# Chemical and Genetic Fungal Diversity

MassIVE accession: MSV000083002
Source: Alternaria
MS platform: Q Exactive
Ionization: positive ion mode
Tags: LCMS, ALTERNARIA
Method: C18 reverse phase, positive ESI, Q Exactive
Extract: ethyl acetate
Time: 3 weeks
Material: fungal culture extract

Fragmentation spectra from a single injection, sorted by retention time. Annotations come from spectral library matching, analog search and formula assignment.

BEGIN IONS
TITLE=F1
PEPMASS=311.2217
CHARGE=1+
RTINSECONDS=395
55.0182 40 C3H3O+
55.0546 27 C4H7+
67.0544 33 C5H7+
69.0700 24 C5H9+
81.0700 46 C6H9+
83.0856 22 C6H11+
93.0700 23 C7H9+
95.0856 41 C7H11+
97.1013 25 C7H13+
107.0857 22 C8H11+
109.1013 31 C8H13+
121.1013 19
125.0962 100 C8H13O+
133.1012 19 C10H13+
137.0962 23 C9H13O+
151.1118 21 C10H15O+
275.2010 43 C18H27O2+ loss of 2 H2O
293.2118 84 C18H29O3+ loss of H2O
END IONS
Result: The ion is C18H31O4+.

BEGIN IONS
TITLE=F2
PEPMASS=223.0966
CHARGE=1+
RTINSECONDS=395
81.0700 8 C6H9+
95.0856 9 C7H11+
111.0442 35 C6H7O2+
119.0856 4
135.0442 4 C8H7O2+ loss of C4H8O2
145.0649 9 C10H9O+ loss of C2H6O3
147.0806 4 C10H11O+ loss of C2H4O3
149.0599 7 C9H9O2+ loss of C3H6O2
153.0911 5 C9H13O2+ loss of C3H2O2
163.0755 4 C10H11O2+ loss of C2H4O2
173.0598 4 C11H9O2+ loss of CH6O2
177.0914 5 C11H13O2+ loss of CH2O2
181.0860 100 C10H13O3+ loss of C2H2O
182.0914 4
183.1017 4
191.0703 6 C11H11O3+ loss of CH4O
205.0860 14 C12H13O3+ loss of H2O
223.0966 93 precursor
END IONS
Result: The ion is C12H15O4+.

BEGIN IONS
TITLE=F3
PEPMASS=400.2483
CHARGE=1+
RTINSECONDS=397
79.0543 10 C6H7+
81.0700 13 C6H9+
84.0445 15 C4H6NO+
93.0700 9 C7H9+
95.0856 11 C7H11+
105.0700 22 C8H9+
107.0856 19 C8H11+
119.0856 9 C9H11+
145.1013 30 C11H13+
152.0343 9 C7H6NO3+
159.1169 14 C12H15+
178.0864 16 C10H12NO2+
188.0556 11
196.0971 40 C10H14NO3+
201.1640 100 C15H21+
202.1674 9
382.2375 25 C24H32NO3+ loss of H2O
400.2483 40 precursor
END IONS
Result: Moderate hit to Altersetin, CC=CC=CC1C=CC2CC(C)CCC2C1(C)C(O)=C1C(=O)C(C(C)O)N=C1O; C24H33NO4 as [M+H]+. The formula is firmer than the structure. The spectrum does not separate it from CC=CC=CC1C=CC2CC(C)CCC2C1(C)C(=O)c1c(O)[nH]c(C(C)O)c1O.

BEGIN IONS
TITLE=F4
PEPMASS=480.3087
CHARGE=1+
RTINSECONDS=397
62.0603 12 C2H8NO+
67.0544 5 C5H7+
69.0700 8 C5H9+
81.0700 7 C6H9+
83.0856 8 C6H11+
95.0856 8 C7H11+
97.1013 6 C7H13+
109.1013 5 C8H13+
121.1013 6
135.1170 4 C10H15+
308.2948 68 C20H38NO+
309.2983 9
339.2893 100 C21H39O3+
340.2926 13
404.2198 5
436.2469 4
438.2617 10 C20H41NO7P+ loss of C3H6
439.2656 6
END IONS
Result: [M+H]+ of LPE 18:1, C23H46NO7P (rule-based lipid annotation).

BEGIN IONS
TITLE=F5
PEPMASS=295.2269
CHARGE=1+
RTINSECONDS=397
67.0544 32 C5H7+
69.0700 21 C5H9+
71.0857 22 C5H11+
81.0700 49 C6H9+
83.0856 22 C6H11+
93.0700 38 C7H9+
95.0856 41 C7H11+
107.0856 31 C8H11+
109.1013 24 C8H13+
111.0805 33 C7H11O+
121.1013 32
133.1013 21 C10H13+
135.1169 33 C10H15+
137.0962 25 C9H13O+
147.1169 22 C11H15+
149.1326 20 C11H17+
151.1118 24 C10H15O+
277.2163 100 C18H29O2+ loss of H2O
END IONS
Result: The ion is C18H31O3+.

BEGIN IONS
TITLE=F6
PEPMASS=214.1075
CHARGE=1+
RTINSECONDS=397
57.0702 10 C4H9+
85.0648 7 C5H9O+
86.0965 6 C5H12N+
172.0969 100 C8H14NO3+ loss of C2H2O
173.1005 4
196.0969 6 C10H14NO3+ loss of H2O
214.1075 61 precursor
END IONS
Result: The ion is C10H16NO4+.

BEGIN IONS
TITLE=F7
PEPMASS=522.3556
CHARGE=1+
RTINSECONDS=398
60.0811 4
86.0965 13 C5H12N+
104.1070 46 C5H14NO+
124.9999 5 C2H6O4P+
184.0734 100 C5H15NO4P+
308.2948 12 C20H38NO+
504.3452 4 C26H51NO6P+ loss of H2O
522.3557 14 precursor
END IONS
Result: Level 3: LPC 18:1 | C26H52NO7P | [M+H]+.

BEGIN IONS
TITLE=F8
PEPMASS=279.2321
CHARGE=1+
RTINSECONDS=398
67.0544 66 C5H7+
69.0700 9 C5H9+
81.0699 95 C6H9+
83.0856 8 C6H11+
93.0700 8 C7H9+
95.0856 100 C7H11+
107.0856 8 C8H11+
109.1012 39 C8H13+
121.1012 9
123.1169 26 C9H15+
135.1169 8 C10H15+
137.1326 21 C10H17+
149.1326 7 C11H17+
151.1481 8 C11H19+
173.1326 13
209.1536 8 C13H21O2+ loss of C5H10
223.1693 7 C14H23O2+ loss of C4H8
279.2318 48 precursor
END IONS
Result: The ion is C18H31O2+.

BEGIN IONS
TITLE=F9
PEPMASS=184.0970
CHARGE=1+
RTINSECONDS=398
72.0809 2 C4H10N+
81.0700 2 C6H9+
83.0492 2 C5H7O+
93.0700 2 C7H9+ loss of C2H5NO3
97.0649 4 C6H9O+ loss of C3H5NO2
111.0806 2 C7H11O+ loss of C2H3NO2
121.0648 3 C8H9O+ loss of CH5NO2
124.0759 2 C7H10NO+ loss of C2H4O2
125.0598 27 C7H9O2+ loss of C2H5NO
139.0755 37 C8H11O2+ loss of CH3NO
140.0790 2
142.0499 4 C6H8NO3+ loss of C3H6
142.0865 4 C7H12NO2+ loss of C2H2O
157.0860 5 C8H13O3+ loss of HCN
165.0912 2
166.0862 10 C9H12NO2+ loss of H2O
167.0704 23 C9H11O3+ loss of NH3
184.0969 100 precursor
END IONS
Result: C9H14NO3+; most likely C9H13NO3 as [M+H]+. No structure assigned.
Candidates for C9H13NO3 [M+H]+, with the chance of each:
  3-Aipta, CC(=O)C1=C(O)C(C(C)C)NC1=O, p=0.15
  something else, p=0.85

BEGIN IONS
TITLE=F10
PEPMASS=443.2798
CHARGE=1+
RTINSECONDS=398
55.0546 26 C4H7+
81.0700 29 C6H9+
83.0492 92 C5H7O+
93.0699 15 C7H9+
95.0856 24 C7H11+
107.0856 27 C8H11+
109.0649 21 C7H9O+
119.0856 15 C9H11+
121.1013 24
133.1013 28 C10H13+
135.1169 27 C10H15+
147.1169 17 C11H15+
165.1275 43 C11H17O+
231.1382 20 C15H19O2+
267.1745 15 C19H23O+
365.2474 23 C25H33O2+ loss of C2H6O3
383.2582 29 C25H35O3+ loss of C2H4O2
443.2782 100 precursor
END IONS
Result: The ion is C27H39O5+.

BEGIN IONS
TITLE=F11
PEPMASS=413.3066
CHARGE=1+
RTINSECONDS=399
107.0856 10 C8H11+
109.1012 12 C8H13+
121.1012 14
133.1013 9 C10H13+
145.1012 9 C11H13+
147.1169 13 C11H15+
157.1012 24 C12H13+
159.1169 14 C12H15+
171.1169 9 C13H15+
175.1119 8 C12H15O+
182.1177 17
214.1075 28
251.1795 14 C19H23+
253.1951 64 C19H25+
254.1985 9
271.2057 100 C19H27O+
272.2092 13
312.2895 8
END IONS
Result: The ion is C27H41O3+.

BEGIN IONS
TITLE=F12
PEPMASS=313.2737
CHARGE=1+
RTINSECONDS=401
55.0546 4 C4H7+
57.0339 14 C3H5O+
57.0702 41 C4H9+
67.0544 7 C5H7+
69.0701 9 C5H9+
71.0857 34 C5H11+
81.0700 14 C6H9+
83.0856 13 C6H11+
85.1012 23 C6H13+
89.0598 3
95.0856 21 C7H11+
97.1013 7 C7H13+
103.0754 3 C5H11O2+
109.1013 12 C8H13+
123.1169 6 C9H15+
239.2371 4 C16H31O+ loss of C3H6O2
257.2477 6 C16H33O2+ loss of C3H4O
313.2740 100 precursor
END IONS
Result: The ion is C19H37O3+. Likely class: Glycerolipids.

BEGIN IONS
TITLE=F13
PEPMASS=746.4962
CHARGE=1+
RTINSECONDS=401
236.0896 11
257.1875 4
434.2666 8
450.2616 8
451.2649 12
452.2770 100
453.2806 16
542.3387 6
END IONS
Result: No annotation.

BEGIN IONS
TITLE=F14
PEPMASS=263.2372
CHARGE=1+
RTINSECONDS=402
67.0544 26 C5H7+
81.0700 48 C6H9+
83.0855 10 C6H11+
93.0700 10 C7H9+
95.0856 51 C7H11+
107.0856 10 C8H11+
109.1013 35 C8H13+
119.0856 10 C9H11+
121.1013 16
123.1169 19 C9H15+
133.1013 14 C10H13+
135.1169 12 C10H15+
147.1170 13 C11H15+
149.1326 12 C11H17+
161.1326 14 C12H17+
163.1482 10 C12H19+
245.2266 51 C18H29+ loss of H2O
263.2371 100 precursor
END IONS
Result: The ion is C18H31O+.

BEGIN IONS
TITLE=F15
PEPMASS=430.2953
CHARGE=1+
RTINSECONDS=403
161.1326 11 C12H17+
163.1483 7 C12H19+
170.1177 31 C9H16NO2+
182.1177 12 C10H16NO2+
196.0970 8 C10H14NO3+
214.1075 100 C10H16NO4+
215.1108 7
253.1953 16
269.1903 7
271.2059 36
316.2269 7 C20H30NO2+
340.2270 13 C22H30NO2+ loss of C4H10O2
358.2379 14 C22H32NO3+ loss of C4H8O
388.2848 7 C24H38NO3+ loss of C2H2O
394.2744 12 C26H36NO2+ loss of 2 H2O
412.2850 89 C26H38NO3+ loss of H2O
413.2957 20
430.2949 17 precursor
END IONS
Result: Level 3: C26H39NO4 | [M+H]+ | CCC(C)c1c(O)c(C(=O)C2C3C(C)CC(C)CC3C=CC2C2(C)OC2C)c(O)n1C or isomer

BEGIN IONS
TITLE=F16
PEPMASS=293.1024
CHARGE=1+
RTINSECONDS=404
69.0701 3
81.0700 6
95.0856 5
163.1118 4
201.0912 7 C13H13O2+ loss of C2H4O4
209.1173 4
211.0755 3 C14H11O2+ loss of CH6O4
213.0912 5 C14H13O2+ loss of CH4O4
229.0861 22 C14H13O3+ loss of CH2O2 + H2O
231.1018 4 C14H15O3+ loss of CH2O3
237.1121 9
239.0703 6 C15H11O3+ loss of 3 H2O
257.0810 100 C15H13O4+ loss of 2 H2O
258.0844 9
275.0916 31 C15H15O5+ loss of H2O
275.2003 8
276.2323 3
293.1021 4 precursor
END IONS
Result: [M+H]+ of C15H16O6. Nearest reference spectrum Altenuene, COc1cc(O)c2c(c1)C1=CC(O)C(O)CC1(C)OC2=O; the fit is partial, so an isomer is as likely.

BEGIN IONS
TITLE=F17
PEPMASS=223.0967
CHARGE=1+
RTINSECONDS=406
111.0441 36 C6H7O2+
113.9638 3
135.0442 4 C8H7O2+ loss of C4H8O2
145.0648 10 C10H9O+ loss of C2H6O3
147.0805 5 C10H11O+ loss of C2H4O3
149.0598 7 C9H9O2+ loss of C3H6O2
153.0910 4 C9H13O2+ loss of C3H2O2
159.9692 4
163.0755 4 C10H11O2+ loss of C2H4O2
173.0599 4 C11H9O2+ loss of CH6O2
177.0911 4 C11H13O2+ loss of CH2O2
179.1067 4 C11H15O2+ loss of CO2
181.0860 100 C10H13O3+ loss of C2H2O
182.0913 4
183.1016 4
191.0704 6 C11H11O3+ loss of CH4O
205.0860 15 C12H13O3+ loss of H2O
223.0965 93 precursor
END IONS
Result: The ion is C12H15O4+.

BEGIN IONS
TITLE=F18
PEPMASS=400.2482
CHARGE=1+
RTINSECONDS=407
79.0543 9 C6H7+
81.0700 12 C6H9+
84.0444 14 C4H6NO+
95.0856 9 C7H11+
105.0700 22 C8H9+
107.0856 18 C8H11+
119.0856 9 C9H11+
145.1012 31 C11H13+
152.0343 10 C7H6NO3+
159.1169 13 C12H15+
178.0863 16 C10H12NO2+
182.0813 8 C9H12NO3+
188.0555 12
196.0970 40 C10H14NO3+
201.1639 100 C15H21+
202.1674 10
382.2377 22 C24H32NO3+ loss of H2O
400.2480 41 precursor
END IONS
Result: [M+H]+ of C24H33NO4. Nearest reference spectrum Altersetin, CC=CC=CC1C=CC2CC(C)CCC2C1(C)C(O)=C1C(=O)C(C(C)O)N=C1O; the fit is partial, so an isomer is as likely. Could also be CC=CC=CC1C=CC2CC(C)CCC2C1(C)C(=O)c1c(O)[nH]c(C(C)O)c1O.

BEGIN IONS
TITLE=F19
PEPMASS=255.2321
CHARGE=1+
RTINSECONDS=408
57.0702 100 C4H9+
69.0700 75 C5H9+
71.0856 79 C5H11+
81.0700 74 C6H9+
83.0856 98 C6H11+
85.1012 35 C6H13+
93.0700 35 C7H9+
95.0856 65 C7H11+
97.1013 65 C7H13+
107.0856 42 C8H11+
109.1013 50 C8H13+
121.1013 49
135.1169 63 C10H15+
139.1117 35 C9H15O+
149.1326 52
163.1482 33
219.2108 89 C16H27+ loss of 2 H2O
237.2213 50 C16H29O+ loss of H2O
END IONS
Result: The ion is C16H31O2+.

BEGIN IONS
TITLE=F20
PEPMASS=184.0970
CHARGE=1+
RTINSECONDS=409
72.0808 2 C4H10N+
81.0700 2 C6H9+
83.0492 2 C5H7O+
93.0699 2 C7H9+ loss of C2H5NO3
97.0648 3 C6H9O+ loss of C3H5NO2
111.0442 2 C6H7O2+ loss of C3H7NO
111.0805 2 C7H11O+ loss of C2H3NO2
121.0648 3 C8H9O+ loss of CH5NO2
124.0758 2 C7H10NO+ loss of C2H4O2
125.0598 26 C7H9O2+ loss of C2H5NO
139.0754 35 C8H11O2+ loss of CH3NO
140.0788 2
142.0499 5 C6H8NO3+ loss of C3H6
142.0864 4 C7H12NO2+ loss of C2H2O
157.0860 5 C8H13O3+ loss of HCN
166.0862 10 C9H12NO2+ loss of H2O
167.0703 21 C9H11O3+ loss of NH3
184.0968 100 precursor
END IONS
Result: C9H14NO3+; most likely C9H13NO3 as [M+H]+. No structure assigned.
Candidates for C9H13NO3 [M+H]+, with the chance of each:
  3-Aipta, CC(=O)C1=C(O)C(C(C)C)NC1=O, p=0.15
  something else, p=0.85

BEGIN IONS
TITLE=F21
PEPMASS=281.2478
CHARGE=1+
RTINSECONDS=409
55.0546 36 C4H7+
57.0702 34 C4H9+
67.0544 50 C5H7+
69.0700 100 C5H9+
81.0699 89 C6H9+
83.0856 100 C6H11+
95.0856 90 C7H11+
97.1012 93 C7H13+
109.1013 54 C8H13+
111.1168 42 C8H15+
121.1012 31
123.1168 32 C9H15+
133.1012 35 C10H13+
147.1169 30 C11H15+
149.1326 29 C11H17+
161.1324 31
245.2264 61 C18H29+ loss of 2 H2O
263.2370 50 C18H31O+ loss of H2O
END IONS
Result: The ion is C18H33O2+.

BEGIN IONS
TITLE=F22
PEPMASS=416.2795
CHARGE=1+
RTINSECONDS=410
69.0700 21 C5H9+
95.0856 16 C7H11+
109.1012 18 C8H13+
119.0856 14 C9H11+
121.1012 18
147.1169 17 C11H15+
155.0104 13
157.1012 23 C12H13+
159.1169 16 C12H15+
161.1326 15 C12H17+
182.1176 26 C10H16NO2+
200.0918 69 C9H14NO4+
253.1952 61 C19H25+
254.1984 16
271.2058 100 C19H27O+
272.2093 27
380.2587 25 C25H34NO2+ loss of 2 H2O
398.2704 33 C25H36NO3+ loss of H2O
END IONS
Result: C25H38NO4+; most likely C25H37NO4 as [M+H]+. No structure assigned.
Candidates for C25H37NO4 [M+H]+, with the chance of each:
  CC1CC(C)C2C(C=CC(C3(C)OC3C)C2C(=O)C2=C(O)C(C(C)C)N(C)C2=O)C1, p=0.19
  something else, p=0.81

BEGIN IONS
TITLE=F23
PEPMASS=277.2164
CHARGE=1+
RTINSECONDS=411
67.0544 18 C5H7+
81.0699 23 C6H9+
93.0699 24 C7H9+
95.0856 21 C7H11+
105.0700 18 C8H9+
107.0856 36 C8H11+
109.1013 17 C8H13+
119.0856 14 C9H11+
121.1012 22
147.1168 20 C11H15+
161.1325 26 C12H17+
163.1481 100 C12H19+
187.1482 14 C14H19+ loss of C4H10O2
205.1589 16 C14H21O+ loss of C4H8O
217.1951 32 C16H25+ loss of C2H4O2
241.1951 21 C18H25+ loss of 2 H2O
259.2057 21 C18H27O+ loss of H2O
277.2162 62 precursor
END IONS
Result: The ion is C18H29O2+.

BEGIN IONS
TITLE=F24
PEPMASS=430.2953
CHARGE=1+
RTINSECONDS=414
161.1326 14 C12H17+
170.1176 37 C9H16NO2+
182.1177 19 C10H16NO2+
196.1334 48 C11H18NO2+
214.1075 100 C10H16NO4+
215.1110 9
217.1589 13
224.1648 10 C13H22NO2+
243.1745 10 C17H23O+
271.2059 20
285.1851 10 C19H25O2+
340.2268 11 C22H30NO2+ loss of C4H10O2
358.2374 10 C22H32NO3+ loss of C4H8O
384.2902 14 C25H38NO2+ loss of CH2O2
394.2747 29 C26H36NO2+ loss of 2 H2O
412.2850 100 C26H38NO3+ loss of H2O
413.2905 20
430.2970 27 precursor
END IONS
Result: [M+H]+ of C26H39NO4; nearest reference CCC(C)c1c(O)c(C(=O)C2C3C(C)CC(C)CC3C=CC2C2(C)OC2C)c(O)n1C, or a close isomer.

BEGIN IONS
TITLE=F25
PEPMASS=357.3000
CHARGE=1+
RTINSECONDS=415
57.0702 31 C4H9+
67.0544 40 C5H7+
69.0700 63 C5H9+
71.0856 25 C5H11+
81.0699 70 C6H9+
83.0855 68 C6H11+
93.0699 27 C7H9+
95.0855 84 C7H11+
97.0648 24 C6H9O+
97.1012 54 C7H13+
107.0856 35 C8H11+
109.1012 52 C8H13+
121.1012 96
135.1169 83 C10H15+
149.1325 41 C11H17+
247.2421 86 C18H31+
265.2527 100 C18H33O+ loss of C3H8O3
339.2892 81 C21H39O3+ loss of H2O
END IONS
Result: The ion is C21H41O4+.

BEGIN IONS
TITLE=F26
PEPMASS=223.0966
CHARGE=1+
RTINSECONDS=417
95.0856 3
111.0441 34 C6H7O2+
135.0442 4 C8H7O2+ loss of C4H8O2
145.0649 9 C10H9O+ loss of C2H6O3
147.0805 4 C10H11O+ loss of C2H4O3
149.0235 5 C8H5O3+ loss of C4H10O
149.0598 7 C9H9O2+ loss of C3H6O2
153.0910 4 C9H13O2+ loss of C3H2O2
163.0753 4 C10H11O2+ loss of C2H4O2
173.0599 4 C11H9O2+ loss of CH6O2
177.0912 5 C11H13O2+ loss of CH2O2
179.1068 4 C11H15O2+ loss of CO2
181.0860 100 C10H13O3+ loss of C2H2O
182.0918 4
183.1015 5
191.0704 6 C11H11O3+ loss of CH4O
205.0860 16 C12H13O3+ loss of H2O
223.0965 95 precursor
END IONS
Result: The ion is C12H15O4+.

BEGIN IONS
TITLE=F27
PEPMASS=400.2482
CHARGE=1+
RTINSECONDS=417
79.0543 10 C6H7+
81.0700 12 C6H9+
84.0445 15 C4H6NO+
93.0700 9 C7H9+
95.0856 8 C7H11+
105.0700 22 C8H9+
107.0856 18 C8H11+
131.0856 8 C10H11+
145.1013 28 C11H13+
152.0343 9 C7H6NO3+
159.1169 13 C12H15+
178.0864 16 C10H12NO2+
188.0555 11
196.0970 38 C10H14NO3+
201.1639 100 C15H21+
202.1673 9
382.2374 21 C24H32NO3+ loss of H2O
400.2479 37 precursor
END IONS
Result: C24H33NO4, [M+H]+: Altersetin or an isomer (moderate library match). O=C1C(=C(O)C2(C)C(C=CC=CC)C=CC3CC(C)CCC32)C(O)=NC1C(C)O Ambiguous: CC=CC=CC1C=CC2CC(C)CCC2C1(C)C(=O)c1c(O)[nH]c(C(C)O)c1O fits too.

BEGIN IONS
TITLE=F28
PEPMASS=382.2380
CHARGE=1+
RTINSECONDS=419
69.0700 6 C5H9+
81.0700 16 C6H9+
95.0856 9 C7H11+
98.0238 9 C4H4NO2+
109.1013 6 C8H13+
199.1483 9 C15H19+
239.1796 14 C18H23+
258.1489 6 C16H20NO2+
270.1491 9 C17H20NO2+
279.1743 6 C20H23O+
281.1902 7 C20H25O+
288.1593 5 C17H22NO3+ loss of C7H10
296.1647 10 C19H22NO2+ loss of C5H10O
302.1751 12 C18H24NO3+ loss of C6H8
314.1752 20 C19H24NO3+ loss of C5H8
338.2117 15 C22H28NO2+ loss of C2H4O
340.1907 9 C21H26NO3+ loss of C3H6
382.2376 100 precursor
END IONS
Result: The ion is C24H32NO3+.

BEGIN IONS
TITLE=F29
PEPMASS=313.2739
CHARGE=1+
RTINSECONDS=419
55.0546 6 C4H7+
57.0338 12 C3H5O+
57.0702 42 C4H9+
67.0544 10 C5H7+
69.0700 15 C5H9+
71.0856 38 C5H11+
81.0700 21 C6H9+
83.0856 20 C6H11+
85.1012 24 C6H13+
91.0543 73 C7H7+
95.0856 27 C7H11+
97.1012 12 C7H13+
109.1012 15 C8H13+
123.1168 10 C9H15+
149.0234 30
202.1075 8
273.0757 12
313.2739 100 precursor
END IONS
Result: The ion is C19H37O3+.
